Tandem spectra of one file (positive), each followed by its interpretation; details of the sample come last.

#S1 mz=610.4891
311.2944, 100 = C20H39O2+; 89.0598, 22; 133.0859, 15; 283.1754, 14 = C12H27O7+; 95.0856, 6 = C7H11+; 109.1013, 5 = C8H13+; 177.1120, 4; 121.1012, 4;
107.0857, 4; 81.0701, 4; 119.0857, 4; 105.0697, 3; 93.0699, 3; 145.1012, 3; 147.1168, 3; 97.1011, 3;
173.1319, 3; 159.1170, 3; 123.0806, 3; 131.0855, 2; 149.0961, 2; 133.1012, 2; 109.0650, 2; 85.0648, 2;
83.0856, 2; 157.1008, 2; 135.1169, 2; 161.1328, 2
What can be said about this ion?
Likely formula C32H64O9 ([M+NH4]+, ion C32H68NO9+). RT 12.0 min.
Chance of each structure for C32H64O9 [M+NH4]+: 0.48 CCCCCCCCCCCCCCCCCC(=O)OCCOCCOCCOCCOCCOCCOCCO | 0.52 none of these

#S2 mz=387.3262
387.3248, 100 = C26H43O2+ precursor; 107.0856, 99 = C8H11+; 95.0855, 81 = C7H11+; 81.0700, 62 = C6H9+; 341.3205, 46 = C25H41+ (CH2O2 lost); 261.1272, 43; 97.1011, 42 = C7H13+; 83.0856, 38 = C6H11+;
109.1013, 37 = C8H13+; 105.0699, 35 = C8H9+; 123.1170, 34 = C9H15+; 221.0961, 30; 369.3150, 29 = C26H41O+ (H2O lost); 147.1169, 28 = C11H15+; 119.0855, 27 = C9H11+; 135.1170, 27 = C10H15+;
121.1011, 27; 149.1328, 26 = C11H17+; 93.0700, 25 = C7H9+; 109.0648, 24 = C7H9O+; 133.1013, 24; 275.1430, 23; 223.1123, 21; 173.1331, 21 = C13H17+;
79.0545, 21 = C6H7+; 145.1016, 19; 303.1729, 19; 263.1424, 17
What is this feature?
Composition C26H43O2+; not identified further. RT 12.0 min.

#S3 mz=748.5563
554.5139, 100 = C34H68NO4+; 282.2791, 57 = C18H36NO+; 572.5247, 53 = C34H70NO5+; 264.2686, 39 = C18H34N+; 536.5038, 32 = C34H66NO3+; 300.2894, 28 = C18H38NO2+; 684.4283, 26; 95.0856, 21 = C7H11+;
107.0857, 14 = C8H11+; 81.0701, 12 = C6H9+; 652.4055, 12; 140.0528, 12; 246.1299, 11; 634.3962, 11; 97.1011, 11 = C7H13+; 121.1015, 11;
109.1015, 9 = C8H13+; 265.2523, 9 = C18H33O+; 83.0856, 9 = C6H11+; 93.0698, 8 = C7H9+; 252.2685, 8 = C17H34N+; 518.4941, 7 = C34H64NO2+; 318.2996, 7 = C18H40NO3+; 260.1465, 6;
119.0854, 6 = C9H11+; 133.1013, 6; 125.0962, 6 = C8H13O+; 159.1170, 6 = C12H15+
Annotation?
Likely formula C40H77NO11 ([M+H]+, ion C40H78NO11+). Class: Sphingolipids. RT 12.1 min.
Chance of each structure for C40H77NO11 [M+H]+: 0.15 CCCCCCCCCCCCCCC(O)C(=O)NC(COC1OC(C(=O)O)C(O)C(O)C1O)C(O)C(O)CCCCCCCCCCCCCC (in silico) | 0.04 CCCCCCCCCCCCCCC(O)C(=O)NC(COC1OC(C(=O)O)C(O)C(O)C1O)C(O)C(O)CCCCCCCCCCCC(C)C (in silico) | 0.81 none of these

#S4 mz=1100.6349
172.0968, 100 = C8H14NO3+; 144.1019, 95 = C7H14NO2+; 329.2069, 83 = C16H29N2O5+; 286.1649, 82 = C14H24NO5+; 186.1125, 51 = C9H16NO3+; 315.1920, 43; 272.1494, 41 = C13H22NO5+; 172.1331, 38 = C9H18NO2+;
357.2015, 36 = C17H29N2O6+; 168.1019, 31 = C9H14NO2+; 158.1174, 31 = C8H16NO2+; 200.1282, 30 = C10H18NO3+; 457.2535, 29; 311.1958, 22 = C16H27N2O4+; 140.1071, 21 = C8H14NO+; 314.1954, 19 = C16H28NO5+;
343.2205, 19 = C15H29N5O4+•; 1055.6089, 18 = C51H87N6O17+ (CH3NO lost); 343.1860, 17 = C16H27N2O6+; 300.1805, 17 = C15H26NO5+; 154.0862, 16 = C8H12NO2+; 258.1338, 16 = C12H20NO5+; 182.1180, 15 = C10H16NO2+; 357.2399, 14 = C19H29N6O+;
154.1224, 14 = C9H16NO+; 500.2956, 12; 471.2689, 12; 339.2285, 11
Identity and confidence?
Likely formula C52H86N6O18 ([M+NH4]+, ion C52H90N7O18+). Class: Peptidomimetics. RT 12.3 min.

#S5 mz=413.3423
83.0857, 100 = C6H11+; 413.3426, 61 = C28H45O2+ precursor; 107.0855, 55 = C8H11+; 81.0700, 23 = C6H9+; 95.0856, 18 = C7H11+; 97.1010, 15 = C7H13+; 395.3307, 10 = C28H43O+ (H2O lost); 79.0544, 10 = C6H7+;
147.1167, 9 = C11H15+; 93.0700, 9 = C7H9+; 135.1167, 8 = C10H15+; 367.3356, 8 = C27H43+ (CH2O2 lost); 133.1009, 7; 121.1012, 7; 109.1015, 7 = C8H13+; 189.1637, 7 = C14H21+;
105.0701, 7 = C8H9+; 257.1910, 7; 283.2421, 6 = C21H31+; 145.1015, 6; 227.1799, 6 = C17H23+; 139.1486, 5 = C10H19+; 175.1487, 5 = C13H19+; 149.1323, 5 = C11H17+;
119.0859, 5 = C9H11+; 159.1170, 4 = C12H15+; 173.1327, 4 = C13H17+; 229.1951, 4
Which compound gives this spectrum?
Composition C28H45O2+; not identified further. RT 12.3 min.

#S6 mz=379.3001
379.2998, 100 = C27H39O+ precursor; 109.1013, 36 = C8H13+; 81.0700, 23 = C6H9+; 95.0855, 13 = C7H11+; 111.1166, 9 = C8H15+; 83.0856, 7 = C6H11+; 123.1170, 7 = C9H15+; 107.0852, 5 = C8H11+;
149.1325, 5 = C11H17+; 337.2900, 5; 159.0810, 4 = C11H11O+; 361.2888, 4 = C27H37+ (H2O lost); 105.0701, 4 = C8H9+; 85.0647, 4 = C5H9O+; 267.1738, 4 = C19H23O+; 201.1276, 4 = C14H17O+;
137.1325, 3 = C10H17+; 145.1013, 3; 157.1013, 3 = C12H13+; 173.0961, 3 = C12H13O+; 133.1013, 3; 119.0855, 3 = C9H11+; 121.1015, 3; 93.0701, 3 = C7H9+;
115.0751, 3; 97.1012, 3 = C7H13+; 161.0961, 2 = C11H13O+; 183.1168, 2 = C14H15+
Identity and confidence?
Composition C27H39O+; not identified further. Class: Steroids and steroid derivatives. RT 12.3 min.

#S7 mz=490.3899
441.3362, 100 = C29H45O3+ (CH7NO lost); 81.0701, 74 = C6H9+; 233.1900, 52 = C16H25O+; 83.0857, 37 = C6H11+; 135.1168, 33 = C10H15+; 111.0441, 29 = C6H7O2+; 107.0856, 27 = C8H11+; 409.3109, 26 = C28H41O2+ (C2H11NO2 lost);
125.1325, 25 = C9H17+; 95.0856, 22 = C7H11+; 109.1012, 21 = C8H13+; 205.1950, 19 = C15H25+; 121.1012, 16; 125.0599, 16 = C7H9O2+; 93.0698, 14 = C7H9+; 331.2637, 13 = C22H35O2+;
145.1012, 13; 133.1012, 12; 423.3252, 12 = C29H43O2+ (CH9NO2 lost); 149.1327, 10 = C11H17+; 159.1171, 10 = C12H15+; 105.0699, 10 = C8H9+; 79.0544, 9 = C6H7+; 490.3915, 9 = C30H52NO4+ precursor;
391.2995, 8 = C28H39O+ (C2H13NO3 lost); 119.0853, 8 = C9H11+; 147.1171, 8 = C11H15+; 95.0492, 7 = C6H7O+
Annotation?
Likely formula C30H48O4 ([M+NH4]+, ion C30H52NO4+). RT 12.4 min.

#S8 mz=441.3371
81.0701, 100 = C6H9+; 135.1166, 55 = C10H15+; 83.0857, 52 = C6H11+; 95.0855, 51 = C7H11+; 121.1013, 48; 107.0854, 47 = C8H11+; 109.1011, 44 = C8H13+; 233.1894, 29 = C16H25O+;
133.1013, 28; 125.1324, 27 = C9H17+; 119.0856, 26 = C9H11+; 149.1327, 26 = C11H17+; 147.1163, 25 = C11H15+; 145.1012, 25; 111.0439, 24 = C6H7O2+; 205.1950, 23 = C15H25+;
93.0700, 22 = C7H9+; 123.1167, 20 = C9H15+; 409.3101, 20 = C28H41O2+ (CH4O lost); 159.1169, 20 = C12H15+; 105.0699, 18 = C8H9+; 175.1119, 16 = C12H15O+; 97.1014, 16 = C7H13+; 125.0598, 15 = C7H9O2+;
131.0859, 13 = C10H11+; 423.3205, 13; 79.0545, 12 = C6H7+; 173.1315, 11 = C13H17+
What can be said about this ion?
Composition C29H45O3+; not identified further. Co-elutes with S7, which gives this ion as a fragment: possibly formed in the source. RT 12.4 min.

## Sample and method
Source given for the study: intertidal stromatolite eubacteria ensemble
MS platform: Q Exactive
Study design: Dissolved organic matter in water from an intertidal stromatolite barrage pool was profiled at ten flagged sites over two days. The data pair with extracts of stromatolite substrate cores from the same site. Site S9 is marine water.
This injection: site: S7; material: pool water (dissolved organic matter); extract: methanol (100%); setting: stromatolite barrage pool; method: C18 reverse phase, positive ESI, Q Exactive
Project: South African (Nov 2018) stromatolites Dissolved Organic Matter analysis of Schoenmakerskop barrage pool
